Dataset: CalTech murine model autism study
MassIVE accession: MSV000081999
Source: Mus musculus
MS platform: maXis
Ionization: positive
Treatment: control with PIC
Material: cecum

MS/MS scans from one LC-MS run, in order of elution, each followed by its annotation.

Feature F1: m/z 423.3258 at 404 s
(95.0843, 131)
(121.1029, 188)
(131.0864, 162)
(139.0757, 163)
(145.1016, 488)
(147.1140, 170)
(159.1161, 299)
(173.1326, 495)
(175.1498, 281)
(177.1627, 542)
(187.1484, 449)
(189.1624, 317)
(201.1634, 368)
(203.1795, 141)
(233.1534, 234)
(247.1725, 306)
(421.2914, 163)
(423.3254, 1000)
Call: The ion is C29H43O2+. (p = 1.00).
Peak assignments: 95.0843: C7H11+; 131.0864: C10H11+; 139.0757: C8H11O2+; 145.1016: C11H13+; 159.1161: C12H15+; 173.1326: C13H17+; 177.1627: C13H21+; 187.1484: C14H19+; 189.1624: C14H21+; 201.1634: C15H21+; 203.1795: C15H23+; 233.1534: C15H21O2+; 423.3254: C29H43O2+ precursor

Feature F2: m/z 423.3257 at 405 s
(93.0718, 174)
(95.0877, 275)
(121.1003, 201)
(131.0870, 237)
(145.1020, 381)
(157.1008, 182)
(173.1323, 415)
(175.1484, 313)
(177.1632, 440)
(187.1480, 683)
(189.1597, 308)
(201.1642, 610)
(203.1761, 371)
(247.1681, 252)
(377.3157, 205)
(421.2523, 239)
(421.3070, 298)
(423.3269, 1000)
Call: The ion is C29H43O2+. (p = 1.00).
Peak assignments: 121.1003: C9H13+; 145.1020: C11H13+; 157.1008: C12H13+; 173.1323: C13H17+; 175.1484: C13H19+; 177.1632: C13H21+; 187.1480: C14H19+; 201.1642: C15H21+; 247.1681: C16H23O2+; 423.3269: C29H43O2+ precursor

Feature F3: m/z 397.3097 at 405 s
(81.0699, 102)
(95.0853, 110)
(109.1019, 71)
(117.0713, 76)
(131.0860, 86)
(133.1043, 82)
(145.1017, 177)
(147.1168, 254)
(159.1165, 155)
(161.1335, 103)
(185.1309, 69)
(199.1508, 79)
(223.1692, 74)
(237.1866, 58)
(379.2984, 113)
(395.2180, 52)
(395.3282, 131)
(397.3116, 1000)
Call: The ion is C27H41O2+. (p = 0.96).
Peak assignments: 81.0699: C6H9+; 95.0853: C7H11+; 109.1019: C8H13+; 131.0860: C10H11+; 145.1017: C11H13+; 147.1168: C11H15+; 159.1165: C12H15+; 161.1335: C12H17+; 185.1309: C14H17+; 223.1692: C14H23O2+; 237.1866: C15H25O2+; 379.2984: C27H39O+ (H2O lost); 397.3116: C27H41O2+ precursor

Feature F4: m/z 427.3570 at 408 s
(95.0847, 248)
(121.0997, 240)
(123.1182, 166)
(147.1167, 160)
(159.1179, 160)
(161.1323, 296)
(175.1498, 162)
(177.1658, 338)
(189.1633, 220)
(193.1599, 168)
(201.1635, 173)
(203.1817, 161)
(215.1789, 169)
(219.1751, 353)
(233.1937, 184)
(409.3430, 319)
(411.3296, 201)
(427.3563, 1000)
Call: The ion is C29H47O2+. (p = 1.00).
Peak assignments: 95.0847: C7H11+; 147.1167: C11H15+; 159.1179: C12H15+; 161.1323: C12H17+; 189.1633: C14H21+; 193.1599: C13H21O+; 201.1635: C15H21+; 215.1789: C16H23+; 219.1751: C15H23O+; 409.3430: C29H45O+ (H2O lost); 427.3563: C29H47O2+ precursor

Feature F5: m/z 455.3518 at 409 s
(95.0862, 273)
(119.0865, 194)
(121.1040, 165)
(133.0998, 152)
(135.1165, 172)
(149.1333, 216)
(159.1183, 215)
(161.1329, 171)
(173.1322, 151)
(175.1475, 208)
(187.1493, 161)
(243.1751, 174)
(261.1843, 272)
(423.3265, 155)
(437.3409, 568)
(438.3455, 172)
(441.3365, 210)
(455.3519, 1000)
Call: The ion is C30H47O3+. (p = 1.00).
Peak assignments: 95.0862: C7H11+; 119.0865: C9H11+; 133.0998: C10H13+; 135.1165: C10H15+; 149.1333: C11H17+; 161.1329: C12H17+; 173.1322: C13H17+; 175.1475: C13H19+; 187.1493: C14H19+; 243.1751: C17H23O+; 261.1843: C17H25O2+; 423.3265: C29H43O2+ (CH4O lost); 437.3409: C30H45O2+ (H2O lost); 441.3365: C29H45O3+ (CH2 lost); 455.3519: C30H47O3+ precursor

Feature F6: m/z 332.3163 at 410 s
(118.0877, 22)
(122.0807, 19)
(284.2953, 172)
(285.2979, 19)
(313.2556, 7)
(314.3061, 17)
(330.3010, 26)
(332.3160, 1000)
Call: C19H42NO3+; most likely C19H41NO3 as [M+H]+. No structure assigned. (p = 0.79).
Candidates for C19H41NO3 [M+H]+, with the chance of each: CCCCCCCCCCCCCCC[N+]([O-])(CCO)CCO (in silico), p=0.20; not listed, p=0.80
Peak assignments: 122.0807: C4H12NO3+; 284.2953: C18H38NO+ (CH4O2 lost); 314.3061: C19H40NO2+ (H2O lost); 332.3160: C19H42NO3+ precursor

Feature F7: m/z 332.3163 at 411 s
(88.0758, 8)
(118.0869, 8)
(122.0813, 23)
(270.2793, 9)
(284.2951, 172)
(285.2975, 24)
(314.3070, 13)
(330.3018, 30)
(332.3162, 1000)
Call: C19H42NO3+; most likely C19H41NO3 as [M+H]+. No structure assigned. (p = 0.79).
Candidates for C19H41NO3 [M+H]+, with the chance of each: CCCCCCCCCCCCCCC[N+]([O-])(CCO)CCO (in silico), p=0.20; not listed, p=0.80
Peak assignments: 88.0758: C4H10NO+; 118.0869: C5H12NO2+; 122.0813: C4H12NO3+; 270.2793: C17H36NO+ (C2H6O2 lost); 284.2951: C18H38NO+ (CH4O2 lost); 314.3070: C19H40NO2+ (H2O lost); 332.3162: C19H42NO3+ precursor

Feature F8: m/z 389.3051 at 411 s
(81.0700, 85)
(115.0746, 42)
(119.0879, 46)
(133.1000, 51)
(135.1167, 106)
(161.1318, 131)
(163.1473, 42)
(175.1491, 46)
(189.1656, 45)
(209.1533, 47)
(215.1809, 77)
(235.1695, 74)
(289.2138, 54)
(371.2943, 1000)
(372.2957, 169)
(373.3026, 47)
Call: The ion is C25H41O3+. Class: Steroids and steroid derivatives. (p = 1.00).
Peak assignments: 81.0700: C6H9+; 115.0746: C6H11O2+; 133.1000: C10H13+; 135.1167: C10H15+; 161.1318: C12H17+; 163.1473: C12H19+; 175.1491: C13H19+; 209.1533: C13H21O2+; 215.1809: C16H23+; 235.1695: C15H23O2+; 289.2138: C19H29O2+; 371.2943: C25H39O2+ (H2O lost)

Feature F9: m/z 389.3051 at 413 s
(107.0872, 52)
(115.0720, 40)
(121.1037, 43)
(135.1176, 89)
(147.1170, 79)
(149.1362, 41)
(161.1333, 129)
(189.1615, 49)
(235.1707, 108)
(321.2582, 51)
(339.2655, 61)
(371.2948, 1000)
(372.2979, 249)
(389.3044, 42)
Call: The ion is C25H41O3+. Class: Steroids and steroid derivatives. (p = 1.00).
Peak assignments: 135.1176: C10H15+; 147.1170: C11H15+; 161.1333: C12H17+; 235.1707: C15H23O2+; 321.2582: C24H33+ (CH8O3 lost); 339.2655: C24H35O+ (CH6O2 lost); 371.2948: C25H39O2+ (H2O lost); 389.3044: C25H41O3+ precursor

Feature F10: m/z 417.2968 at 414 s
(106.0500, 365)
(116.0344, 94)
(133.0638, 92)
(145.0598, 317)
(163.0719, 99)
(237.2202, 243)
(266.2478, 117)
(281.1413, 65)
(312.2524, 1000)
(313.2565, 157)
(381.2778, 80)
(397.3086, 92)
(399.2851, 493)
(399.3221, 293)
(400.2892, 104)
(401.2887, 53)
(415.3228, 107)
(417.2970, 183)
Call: C21H41N2O6+; most likely C21H40N2O6 as [M+H]+. No structure assigned. Class: Carboxylic acids and derivatives. (p = 0.95).
Candidates for C21H40N2O6 [M+H]+, with the chance of each: CCCCCCCCCCCCCC(O)CC(=O)NCC(=O)NC(CO)C(=O)O (in silico), p=0.20; CC(C)CCCCCCCCCCC(O)CC(=O)NCC(=O)NC(CO)C(=O)O (in silico), p=0.04; not listed, p=0.76
Peak assignments: 106.0500: C3H8NO3+; 116.0344: C4H6NO3+; 133.0638: C9H9O+; 145.0598: C5H9N2O3+; 163.0719: C5H11N2O4+; 237.2202: C16H29O+; 266.2478: C17H32NO+; 312.2524: C18H34NO3+; 381.2778: C21H37N2O4+ (2 H2O lost); 399.2851: C21H39N2O5+ (H2O lost); 417.2970: C21H41N2O6+ precursor

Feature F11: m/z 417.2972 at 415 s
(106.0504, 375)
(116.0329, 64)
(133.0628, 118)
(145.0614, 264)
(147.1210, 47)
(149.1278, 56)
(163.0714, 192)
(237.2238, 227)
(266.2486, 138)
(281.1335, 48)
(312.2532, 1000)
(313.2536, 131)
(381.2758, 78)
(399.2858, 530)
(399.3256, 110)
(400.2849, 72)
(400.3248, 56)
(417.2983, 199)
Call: C21H41N2O6+; most likely C21H40N2O6 as [M+H]+. No structure assigned. Class: Carboxylic acids and derivatives. (p = 0.96).
Candidates for C21H40N2O6 [M+H]+, with the chance of each: CCCCCCCCCCCCCC(O)CC(=O)NCC(=O)NC(CO)C(=O)O (in silico), p=0.20; CC(C)CCCCCCCCCCC(O)CC(=O)NCC(=O)NC(CO)C(=O)O (in silico), p=0.04; not listed, p=0.76
Peak assignments: 106.0504: C3H8NO3+; 116.0329: C4H6NO3+; 145.0614: C5H9N2O3+; 149.1278: C6H17N2O2+; 163.0714: C5H11N2O4+; 266.2486: C17H32NO+; 312.2532: C18H34NO3+; 381.2758: C21H37N2O4+ (2 H2O lost); 399.2858: C21H39N2O5+ (H2O lost); 417.2983: C21H41N2O6+ precursor

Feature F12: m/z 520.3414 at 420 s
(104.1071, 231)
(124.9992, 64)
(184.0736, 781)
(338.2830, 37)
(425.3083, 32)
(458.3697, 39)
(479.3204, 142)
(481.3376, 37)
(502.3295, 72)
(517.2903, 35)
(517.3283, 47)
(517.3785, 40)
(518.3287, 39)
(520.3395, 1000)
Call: Level 3: LPC 18:2 | C26H50NO7P | [M+H]+.
Peak assignments: 104.1071: C5H14NO+; 124.9992: C2H6O4P+; 184.0736: C5H15NO4P+; 502.3295: C26H49NO6P+ (H2O lost); 520.3395: C26H51NO7P+ precursor

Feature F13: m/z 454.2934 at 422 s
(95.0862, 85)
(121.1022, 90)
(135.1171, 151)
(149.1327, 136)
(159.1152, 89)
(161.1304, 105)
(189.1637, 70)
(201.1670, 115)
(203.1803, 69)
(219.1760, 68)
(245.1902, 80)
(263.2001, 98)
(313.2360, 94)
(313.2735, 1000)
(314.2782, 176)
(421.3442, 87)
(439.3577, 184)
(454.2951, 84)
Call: Fragments are those of a lysophosphatidylethanolamine. Mass fits LPE 16:0, C21H44NO7P, as [M+H]+.
Peak assignments: 95.0862: C7H11+; 121.1022: C9H13+; 135.1171: C10H15+; 149.1327: C11H17+; 189.1637: C14H21+; 203.1803: C15H23+; 219.1760: C15H23O+; 245.1902: C17H25O+; 313.2360: C18H33O4+; 313.2735: C19H37O3+; 454.2951: C21H45NO7P+ precursor

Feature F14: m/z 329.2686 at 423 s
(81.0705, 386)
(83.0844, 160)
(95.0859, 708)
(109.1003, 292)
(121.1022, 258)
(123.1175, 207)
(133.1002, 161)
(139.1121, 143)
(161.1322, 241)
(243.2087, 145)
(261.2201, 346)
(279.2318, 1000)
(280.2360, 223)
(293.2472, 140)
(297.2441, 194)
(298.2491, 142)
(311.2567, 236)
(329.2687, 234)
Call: The ion is C19H37O4+. (p = 1.00).
Peak assignments: 81.0705: C6H9+; 83.0844: C6H11+; 95.0859: C7H11+; 109.1003: C8H13+; 121.1022: C9H13+; 123.1175: C9H15+; 133.1002: C10H13+; 139.1121: C9H15O+; 161.1322: C12H17+; 243.2087: C18H27+ (CH10O4 lost); 261.2201: C18H29O+ (CH8O3 lost); 279.2318: C18H31O2+ (CH6O2 lost); 293.2472: C19H33O2+ (2 H2O lost); 297.2441: C18H33O3+ (CH4O lost); 311.2567: C19H35O3+ (H2O lost); 329.2687: C19H37O4+ precursor

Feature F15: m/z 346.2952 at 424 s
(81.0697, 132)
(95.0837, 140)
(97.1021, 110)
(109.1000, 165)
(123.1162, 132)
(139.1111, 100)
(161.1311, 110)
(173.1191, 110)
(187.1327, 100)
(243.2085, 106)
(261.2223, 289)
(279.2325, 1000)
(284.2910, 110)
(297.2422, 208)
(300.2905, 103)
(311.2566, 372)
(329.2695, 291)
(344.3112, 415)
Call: C19H40NO4+; most likely C19H36O4 as [M+NH4]+. No structure assigned. (p = 0.97).
Peak assignments: 81.0697: C6H9+; 97.1021: C7H13+; 109.1000: C8H13+; 123.1162: C9H15+; 139.1111: C9H15O+; 161.1311: C12H17+; 187.1327: C10H19O3+; 261.2223: C18H29O+ (CH11NO3 lost); 279.2325: C18H31O2+ (CH9NO2 lost); 297.2422: C18H33O3+ (CH7NO lost); 300.2905: C18H38NO2+ (CH2O2 lost); 311.2566: C19H35O3+ (H2O + NH3 lost); 329.2695: C19H37O4+ (NH3 lost)

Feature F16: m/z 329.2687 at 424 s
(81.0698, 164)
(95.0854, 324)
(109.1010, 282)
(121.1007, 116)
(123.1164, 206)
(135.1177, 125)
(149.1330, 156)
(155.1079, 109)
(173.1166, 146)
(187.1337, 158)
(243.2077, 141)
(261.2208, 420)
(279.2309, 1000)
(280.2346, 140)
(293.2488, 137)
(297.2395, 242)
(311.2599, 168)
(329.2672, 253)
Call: The ion is C19H37O4+. (p = 1.00).
Peak assignments: 81.0698: C6H9+; 95.0854: C7H11+; 109.1010: C8H13+; 121.1007: C9H13+; 123.1164: C9H15+; 135.1177: C10H15+; 149.1330: C11H17+; 155.1079: C9H15O2+; 173.1166: C9H17O3+; 187.1337: C10H19O3+; 261.2208: C18H29O+ (CH8O3 lost); 279.2309: C18H31O2+ (CH6O2 lost); 293.2488: C19H33O2+ (2 H2O lost); 311.2599: C19H35O3+ (H2O lost); 329.2672: C19H37O4+ precursor

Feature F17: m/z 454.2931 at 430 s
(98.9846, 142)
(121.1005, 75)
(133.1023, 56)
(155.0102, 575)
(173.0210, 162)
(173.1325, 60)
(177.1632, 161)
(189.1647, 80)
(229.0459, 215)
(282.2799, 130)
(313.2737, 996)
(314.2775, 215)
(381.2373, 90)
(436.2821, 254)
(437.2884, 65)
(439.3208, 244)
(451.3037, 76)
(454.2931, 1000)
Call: Lipid: LPE 16:0 (C21H44NO7P, [M+H]+).
Peak assignments: 98.9846: H4O4P+; 121.1005: C9H13+; 133.1023: C10H13+; 155.0102: C3H8O5P+; 173.0210: C3H10O6P+; 173.1325: C13H17+; 177.1632: C13H21+; 189.1647: C14H21+; 229.0459: C6H14O7P+; 282.2799: C18H36NO+; 313.2737: C19H37O3+; 381.2373: C18H38O6P+ (C3H7NO lost); 436.2821: C21H43NO6P+ (H2O lost); 454.2931: C21H45NO7P+ precursor

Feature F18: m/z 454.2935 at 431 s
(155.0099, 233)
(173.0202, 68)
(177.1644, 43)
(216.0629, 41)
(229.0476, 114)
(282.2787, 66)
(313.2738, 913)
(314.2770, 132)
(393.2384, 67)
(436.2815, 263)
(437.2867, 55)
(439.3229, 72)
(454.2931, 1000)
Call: Lipid: LPE 16:0 (C21H44NO7P, [M+H]+).
Peak assignments: 155.0099: C3H8O5P+; 173.0202: C3H10O6P+; 177.1644: C13H21+; 216.0629: C5H15NO6P+; 282.2787: C18H36NO+; 313.2738: C19H37O3+; 393.2384: C19H38O6P+ (C2H7NO lost); 436.2815: C21H43NO6P+ (H2O lost); 454.2931: C21H45NO7P+ precursor

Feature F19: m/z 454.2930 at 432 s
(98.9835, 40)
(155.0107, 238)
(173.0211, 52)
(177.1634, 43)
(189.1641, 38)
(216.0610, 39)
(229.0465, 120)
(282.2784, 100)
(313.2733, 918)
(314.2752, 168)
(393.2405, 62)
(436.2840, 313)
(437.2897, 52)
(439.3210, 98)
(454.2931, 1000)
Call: lysophosphatidylethanolamine; LPE 16:0; C21H44NO7P; [M+H]+.
Peak assignments: 98.9835: H4O4P+; 155.0107: C3H8O5P+; 173.0211: C3H10O6P+; 177.1634: C13H21+; 189.1641: C14H21+; 229.0465: C6H14O7P+; 282.2784: C18H36NO+; 313.2733: C19H37O3+; 393.2405: C19H38O6P+ (C2H7NO lost); 436.2840: C21H43NO6P+ (H2O lost); 454.2931: C21H45NO7P+ precursor

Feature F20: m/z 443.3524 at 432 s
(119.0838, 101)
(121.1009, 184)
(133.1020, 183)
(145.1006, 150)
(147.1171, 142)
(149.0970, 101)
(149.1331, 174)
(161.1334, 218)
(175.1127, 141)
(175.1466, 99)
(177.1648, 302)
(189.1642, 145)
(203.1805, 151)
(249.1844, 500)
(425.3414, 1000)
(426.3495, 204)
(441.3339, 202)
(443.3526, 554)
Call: The ion is C29H47O3+. (p = 1.00).
Peak assignments: 121.1009: C9H13+; 133.1020: C10H13+; 145.1006: C11H13+; 147.1171: C11H15+; 149.0970: C10H13O+; 149.1331: C11H17+; 161.1334: C12H17+; 175.1127: C12H15O+; 175.1466: C13H19+; 177.1648: C13H21+; 189.1642: C14H21+; 203.1805: C15H23+; 249.1844: C16H25O2+; 425.3414: C29H45O2+ (H2O lost); 443.3526: C29H47O3+ precursor

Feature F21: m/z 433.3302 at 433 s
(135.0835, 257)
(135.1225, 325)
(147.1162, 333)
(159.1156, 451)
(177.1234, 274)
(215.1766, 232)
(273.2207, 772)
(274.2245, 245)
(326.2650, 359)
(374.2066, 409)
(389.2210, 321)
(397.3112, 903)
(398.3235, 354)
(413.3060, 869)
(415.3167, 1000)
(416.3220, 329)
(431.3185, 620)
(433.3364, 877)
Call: No confident match or formula.

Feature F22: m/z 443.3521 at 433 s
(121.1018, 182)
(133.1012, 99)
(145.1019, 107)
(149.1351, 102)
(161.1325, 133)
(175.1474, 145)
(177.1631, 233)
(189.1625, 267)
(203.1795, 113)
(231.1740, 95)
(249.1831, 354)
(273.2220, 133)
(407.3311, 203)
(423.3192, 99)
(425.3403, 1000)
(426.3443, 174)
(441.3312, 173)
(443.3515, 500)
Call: The ion is C29H47O3+. (p = 1.00).
Peak assignments: 121.1018: C9H13+; 133.1012: C10H13+; 145.1019: C11H13+; 161.1325: C12H17+; 175.1474: C13H19+; 177.1631: C13H21+; 189.1625: C14H21+; 203.1795: C15H23+; 231.1740: C16H23O+; 249.1831: C16H25O2+; 273.2220: C19H29O+; 407.3311: C29H43O+ (2 H2O lost); 425.3403: C29H45O2+ (H2O lost); 443.3515: C29H47O3+ precursor

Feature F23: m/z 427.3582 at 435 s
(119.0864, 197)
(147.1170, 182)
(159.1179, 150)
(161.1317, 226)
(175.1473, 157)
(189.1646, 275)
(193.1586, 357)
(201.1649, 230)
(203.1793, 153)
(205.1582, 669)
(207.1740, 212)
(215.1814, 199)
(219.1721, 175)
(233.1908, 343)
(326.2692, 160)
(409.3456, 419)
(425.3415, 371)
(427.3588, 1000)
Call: The ion is C29H47O2+. Class: Prenol lipids. (p = 1.00).
Peak assignments: 119.0864: C9H11+; 147.1170: C11H15+; 159.1179: C12H15+; 161.1317: C12H17+; 175.1473: C13H19+; 189.1646: C14H21+; 193.1586: C13H21O+; 201.1649: C15H21+; 203.1793: C15H23+; 205.1582: C14H21O+; 207.1740: C14H23O+; 233.1908: C16H25O+; 409.3456: C29H45O+ (H2O lost); 427.3588: C29H47O2+ precursor

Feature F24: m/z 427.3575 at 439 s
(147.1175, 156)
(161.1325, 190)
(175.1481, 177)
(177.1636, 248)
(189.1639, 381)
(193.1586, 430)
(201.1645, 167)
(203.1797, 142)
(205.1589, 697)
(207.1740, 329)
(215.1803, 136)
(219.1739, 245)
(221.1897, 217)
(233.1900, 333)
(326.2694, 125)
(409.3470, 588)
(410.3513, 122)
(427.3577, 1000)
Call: The ion is C29H47O2+. Class: Prenol lipids. (p = 1.00).
Peak assignments: 147.1175: C11H15+; 161.1325: C12H17+; 175.1481: C13H19+; 177.1636: C13H21+; 189.1639: C14H21+; 193.1586: C13H21O+; 201.1645: C15H21+; 203.1797: C15H23+; 205.1589: C14H21O+; 207.1740: C14H23O+; 215.1803: C16H23+; 219.1739: C15H23O+; 221.1897: C15H25O+; 233.1900: C16H25O+; 409.3470: C29H45O+ (H2O lost); 427.3577: C29H47O2+ precursor

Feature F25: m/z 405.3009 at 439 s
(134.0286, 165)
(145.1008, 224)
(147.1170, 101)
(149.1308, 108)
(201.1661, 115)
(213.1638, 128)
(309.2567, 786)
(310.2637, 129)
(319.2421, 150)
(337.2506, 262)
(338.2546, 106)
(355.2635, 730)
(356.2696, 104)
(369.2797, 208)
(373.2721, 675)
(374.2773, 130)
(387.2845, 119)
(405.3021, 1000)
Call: [M+H]+ of C25H40O4. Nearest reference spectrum methyl (3alpha)-3-hydroxy-12-oxocholan-24-oate, COC(=O)CCC(C)C1CCC2C3CCC4CC(O)CCC4(C)C3CC(=O)C12C; the fit is partial, so an isomer is as likely.
Peak assignments: 145.1008: C11H13+; 147.1170: C11H15+; 213.1638: C16H21+; 309.2567: C23H33+ (C2H8O4 lost); 319.2421: C24H31+ (CH10O4 lost); 337.2506: C24H33O+ (CH8O3 lost); 355.2635: C24H35O2+ (CH6O2 lost); 369.2797: C25H37O2+ (2 H2O lost); 373.2721: C24H37O3+ (CH4O lost); 405.3021: C25H41O4+ precursor

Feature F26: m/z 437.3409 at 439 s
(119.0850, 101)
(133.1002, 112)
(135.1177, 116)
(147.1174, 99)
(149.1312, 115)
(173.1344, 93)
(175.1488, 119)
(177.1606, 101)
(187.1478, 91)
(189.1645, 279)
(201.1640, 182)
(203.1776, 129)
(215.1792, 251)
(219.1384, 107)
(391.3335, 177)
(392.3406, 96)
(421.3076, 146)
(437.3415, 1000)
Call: The ion is C30H45O2+. Class: Prenol lipids. (p = 1.00).
Peak assignments: 119.0850: C9H11+; 133.1002: C10H13+; 135.1177: C10H15+; 147.1174: C11H15+; 149.1312: C11H17+; 175.1488: C13H19+; 187.1478: C14H19+; 189.1645: C14H21+; 201.1640: C15H21+; 215.1792: C16H23+; 219.1384: C14H19O2+; 391.3335: C29H43+ (CH2O2 lost); 421.3076: C29H41O2+ (CH4 lost); 437.3415: C30H45O2+ precursor

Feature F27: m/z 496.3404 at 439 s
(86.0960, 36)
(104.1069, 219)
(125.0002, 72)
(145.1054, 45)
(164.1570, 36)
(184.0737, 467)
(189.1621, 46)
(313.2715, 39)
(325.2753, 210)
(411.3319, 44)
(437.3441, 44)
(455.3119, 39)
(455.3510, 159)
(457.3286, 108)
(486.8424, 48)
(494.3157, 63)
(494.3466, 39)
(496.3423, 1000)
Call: Level 3: LPC 16:0 | C24H50NO7P | [M+H]+.
Peak assignments: 86.0960: C5H12N+; 104.1069: C5H14NO+; 125.0002: C2H6O4P+; 184.0737: C5H15NO4P+; 313.2715: C19H37O3+; 325.2753: C20H37O3+; 455.3119: C22H48O7P+ (C2H3N lost); 457.3286: C22H50O7P+ (C2HN lost); 496.3423: C24H51NO7P+ precursor

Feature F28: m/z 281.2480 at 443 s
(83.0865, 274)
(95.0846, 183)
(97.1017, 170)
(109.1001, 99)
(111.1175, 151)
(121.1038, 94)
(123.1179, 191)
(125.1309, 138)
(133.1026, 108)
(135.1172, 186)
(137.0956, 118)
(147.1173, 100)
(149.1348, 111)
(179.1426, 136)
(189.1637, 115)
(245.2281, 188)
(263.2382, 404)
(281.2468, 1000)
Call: The ion is C18H33O2+. Class: Fatty Acyls. (p = 1.00).
Peak assignments: 83.0865: C6H11+; 95.0846: C7H11+; 97.1017: C7H13+; 109.1001: C8H13+; 111.1175: C8H15+; 123.1179: C9H15+; 135.1172: C10H15+; 137.0956: C9H13O+; 147.1173: C11H15+; 179.1426: C12H19O+; 245.2281: C18H29+ (2 H2O lost); 263.2382: C18H31O+ (H2O lost); 281.2468: C18H33O2+ precursor

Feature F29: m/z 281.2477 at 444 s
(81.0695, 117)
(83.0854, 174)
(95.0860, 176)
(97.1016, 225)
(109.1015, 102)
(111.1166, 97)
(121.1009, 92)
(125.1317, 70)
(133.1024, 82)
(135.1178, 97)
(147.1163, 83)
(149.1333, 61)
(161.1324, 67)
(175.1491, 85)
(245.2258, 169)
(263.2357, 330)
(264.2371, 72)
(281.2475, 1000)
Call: The ion is C18H33O2+. Class: Fatty Acyls. (p = 1.00).
Peak assignments: 81.0695: C6H9+; 83.0854: C6H11+; 95.0860: C7H11+; 97.1016: C7H13+; 109.1015: C8H13+; 111.1166: C8H15+; 121.1009: C9H13+; 125.1317: C9H17+; 133.1024: C10H13+; 135.1178: C10H15+; 147.1163: C11H15+; 149.1333: C11H17+; 245.2258: C18H29+ (2 H2O lost); 263.2357: C18H31O+ (H2O lost); 281.2475: C18H33O2+ precursor
